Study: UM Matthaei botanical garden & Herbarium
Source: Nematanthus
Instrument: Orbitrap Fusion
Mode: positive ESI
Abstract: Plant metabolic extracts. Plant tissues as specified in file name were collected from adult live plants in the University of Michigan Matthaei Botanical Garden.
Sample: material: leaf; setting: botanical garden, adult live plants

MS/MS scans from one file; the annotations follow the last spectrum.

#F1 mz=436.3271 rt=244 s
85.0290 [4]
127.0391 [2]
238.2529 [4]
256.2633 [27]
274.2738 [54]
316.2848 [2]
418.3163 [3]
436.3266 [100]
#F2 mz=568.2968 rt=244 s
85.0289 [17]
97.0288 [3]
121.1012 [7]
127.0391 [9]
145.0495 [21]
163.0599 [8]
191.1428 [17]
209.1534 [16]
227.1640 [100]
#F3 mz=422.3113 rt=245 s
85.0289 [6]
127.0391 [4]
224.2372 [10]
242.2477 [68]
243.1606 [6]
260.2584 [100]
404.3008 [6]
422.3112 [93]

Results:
F1 (436.3271): The ion is C22H46NO7+. Class: Fatty Acyls.
Peak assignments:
436.3266 C22H46NO7+ (precursor)
418.3163 C22H44NO6+ (H2O lost)
274.2738 C16H36NO2+
256.2633 C16H34NO+
238.2529 C16H32N+
85.0290 C4H5O2+
F2 (568.2968): Likely formula C25H42O13 ([M+NH4]+, ion C25H46NO13+).
Peak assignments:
227.1640 C13H23O3+
209.1534 C13H21O2+
191.1428 C13H19O+
163.0599 C6H11O5+
145.0495 C6H9O4+
127.0391 C6H7O3+
121.1012 C9H13+
85.0289 C4H5O2+
F3 (422.3113): Likely formula C21H43NO7 ([M+H]+, ion C21H44NO7+).
Peak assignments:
422.3112 C21H44NO7+ (precursor)
404.3008 C21H42NO6+ (H2O lost)
260.2584 C15H34NO2+
242.2477 C15H32NO+
224.2372 C15H30N+
85.0289 C4H5O2+
Chance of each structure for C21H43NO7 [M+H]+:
CCCCCCCCCCCCNCC(O)COC1OC(CO)C(O)C(O)C1O (0.06)
CCCCCCCCCCCCNCC(O)COC1C(O)OC(CO)C(O)C1O (0.04)
other (0.90)
